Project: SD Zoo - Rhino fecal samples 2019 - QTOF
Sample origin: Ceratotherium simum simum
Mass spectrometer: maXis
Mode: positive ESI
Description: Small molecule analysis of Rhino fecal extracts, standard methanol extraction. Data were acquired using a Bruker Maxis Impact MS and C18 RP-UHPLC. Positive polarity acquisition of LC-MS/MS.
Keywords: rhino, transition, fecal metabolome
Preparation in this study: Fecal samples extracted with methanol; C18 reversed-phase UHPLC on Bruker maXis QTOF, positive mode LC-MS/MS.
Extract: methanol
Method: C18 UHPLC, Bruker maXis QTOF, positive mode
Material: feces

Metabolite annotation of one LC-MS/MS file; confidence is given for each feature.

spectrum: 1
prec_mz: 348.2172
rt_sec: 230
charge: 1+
348.2163:100 <C20H30NO4+ (precursor)>
230.1535:90 <C15H20NO+>
248.1635:26 <C15H22NO2+>
275.2012:14 <C18H27O2+>
202.1593:10 <C14H20N+>
231.1603:9
101.0594:8 <C5H9O2+>
145.0993:7 <C11H13+>
163.1148:6
135.1161:6 <C10H15+>
//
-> The ion is C20H30NO4+.

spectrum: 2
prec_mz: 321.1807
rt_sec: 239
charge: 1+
150.0904:100 <C9H12NO+>
108.0797:80 <C7H10N+>
136.0748:74 <C8H10NO+>
168.1010:71 <C9H14NO2+>
178.0858:43 <C10H12NO2+>
126.0906:41 <C7H12NO+>
196.0959:27 <C10H14NO3+>
83.0851:22 <C6H11+>
233.1660:12
169.1045:10
//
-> C17H25N2O4+; most likely C17H24N2O4 as [M+H]+. No structure assigned.

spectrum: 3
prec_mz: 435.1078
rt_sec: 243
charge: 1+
417.0978:100 <C24H17O7+>
323.0545:54 <C18H11O6+>
399.0869:40 <C24H15O6+>
107.0483:36 <C7H7O+>
311.0548:30 <C17H11O6+>
418.0995:26
435.1042:13 <C24H19O8+ (precursor)>
400.0919:12
402.0736:11
324.0595:11
//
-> C24H19O8+; most likely C24H18O8 as [M+H]+. No structure assigned.

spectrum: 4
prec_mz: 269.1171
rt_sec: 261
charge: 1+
175.0745:100 <C11H11O2+>
133.0635:31 <C9H9O+>
147.0801:20 <C10H11O+>
107.0482:20 <C7H7O+>
212.0830:16
103.0533:15 <C8H7+>
162.0667:12
251.1033:12 <C17H15O2+>
79.0548:11 <C6H7+>
119.0864:10
//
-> The ion is C17H17O3+.

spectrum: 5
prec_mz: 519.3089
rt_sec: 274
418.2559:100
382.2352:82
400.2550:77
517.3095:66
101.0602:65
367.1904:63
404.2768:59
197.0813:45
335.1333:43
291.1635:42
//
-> Unknown.

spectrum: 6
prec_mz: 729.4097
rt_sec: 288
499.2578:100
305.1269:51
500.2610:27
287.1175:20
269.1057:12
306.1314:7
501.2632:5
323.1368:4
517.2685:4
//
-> Not annotated.

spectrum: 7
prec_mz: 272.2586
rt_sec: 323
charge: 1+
254.2474:100 <C16H32NO+>
272.2567:24 <C16H34NO2+ (precursor)>
86.0597:18 <C4H8NO+>
255.2511:17
100.0744:17 <C5H10NO+>
256.2617:11
119.0854:7 <C9H11+>
88.0735:6
106.0867:4
212.2340:4
//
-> C16H34NO2+; most likely C16H33NO2 as [M+H]+. No structure assigned.
Candidates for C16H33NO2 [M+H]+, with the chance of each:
- CCCCCCCCCCCCN1CCOC(O)C1 (in silico), p=0.11
- something else, p=0.89

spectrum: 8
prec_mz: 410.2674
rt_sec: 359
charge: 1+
238.2521:100 <C16H32N+>
256.2636:19 <C16H34NO+>
239.2553:14
155.0103:9 <C3H8O5P+>
336.2250:6
410.2646:6 <C19H41NO6P+ (precursor)>
257.2682:6
237.1088:4
392.2520:3
275.1758:3
//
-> Lipid LPE O-14:1 (C19H40NO6P, [M+H]+); chains and positions are not fixed.

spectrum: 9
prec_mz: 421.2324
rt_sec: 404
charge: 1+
421.2321:100 <C18H39NaO7P+ (precursor)>
321.1428:71 <C12H27NaO6P+>
146.9819:60 <C2H5NaO4P+>
221.0536:27 <C6H15NaO5P+>
419.1816:20
203.0441:19
322.1483:8
212.1629:6
141.0882:5 <C6H14NaO2+>
351.1851:5
//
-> C18H39NaO7P+; most likely C18H39O7P as [M+Na]+. No structure assigned.
Candidates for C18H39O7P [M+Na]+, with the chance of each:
- Tri(butoxyethyl)phosphate, CCCCOCCOP(=O)(OCCOCCCC)OCCOCCCC, p=0.17
- something else, p=0.83

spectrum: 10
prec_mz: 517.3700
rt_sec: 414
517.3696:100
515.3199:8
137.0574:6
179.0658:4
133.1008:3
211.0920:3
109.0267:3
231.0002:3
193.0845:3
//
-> No annotation.

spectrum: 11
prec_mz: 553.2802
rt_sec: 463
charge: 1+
553.2809:100 <C31H34FN8O+ (precursor)>
551.2672:33
535.2687:13 <C31H32FN8+>
478.2344:8
123.0398:7
524.2440:4
550.2554:4
525.2966:4
536.2708:4
293.1318:4
//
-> Best formula C31H33FN8O as [M+H]+; not identified further.

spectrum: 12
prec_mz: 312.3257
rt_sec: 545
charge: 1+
312.3255:100 <C20H42NO+ (precursor)>
102.0906:11 <C5H12NO+>
116.1057:4 <C6H14NO+>
88.0756:3 <C4H10NO+>
83.0843:2 <C6H11+>
121.1008:2 <C9H13+>
149.1316:2 <C11H17+>
114.0888:2
130.1214:2 <C7H16NO+>
97.1012:2 <C7H13+>
//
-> C20H42NO+; most likely C20H41NO as [M+H]+. No structure assigned.
Candidates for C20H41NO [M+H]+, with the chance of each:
- Icosanamide, CCCCCCCCCCCCCCCCCCCC(N)=O, p=0.16
- 3,7,11,15-tetramethylhexadecanamide, CC(C)CCCC(C)CCCC(C)CCCC(C)CC(N)=O, p=0.10
- something else, p=0.74

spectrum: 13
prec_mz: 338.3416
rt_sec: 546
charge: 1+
97.1007:100 <C7H13+>
83.0850:98 <C6H11+>
121.1000:98 <C9H13+>
135.1160:90 <C10H15+>
95.0847:88 <C7H11+>
338.3406:84 <C22H44NO+ (precursor)>
149.1313:68 <C11H17+>
107.0851:66 <C8H11+>
100.0747:65 <C5H10NO+>
109.1008:59 <C8H13+>
//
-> The ion is C22H44NO+.

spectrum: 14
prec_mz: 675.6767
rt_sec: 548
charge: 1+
338.3412:100 <C22H44NO+>
339.3459:24
321.3151:24 <C22H41O+>
303.3041:16 <C22H39+>
322.3178:8
135.1172:7 <C10H15+>
149.1326:6 <C11H17+>
111.1153:5 <C8H15+>
226.2171:5 <C14H28NO+>
142.1224:5 <C8H16NO+>
//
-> The ion is C44H87N2O2+.

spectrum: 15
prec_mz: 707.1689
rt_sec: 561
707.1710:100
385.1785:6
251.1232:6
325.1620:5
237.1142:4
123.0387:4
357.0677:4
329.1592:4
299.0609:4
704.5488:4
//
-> Unknown.

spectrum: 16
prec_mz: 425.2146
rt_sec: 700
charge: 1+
237.1098:100
295.1518:55
123.0414:53 <C5H8NaO2+>
179.0686:43 <C10H11O3+>
181.0843:32 <C10H13O3+>
195.0984:31 <C9H16NaO3+>
193.0829:22 <C9H14NaO3+>
365.1949:22 <C20H29O6+>
423.2369:20
425.2185:20
//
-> C20H34NaO8+; most likely C20H34O8 as [M+Na]+. No structure assigned.
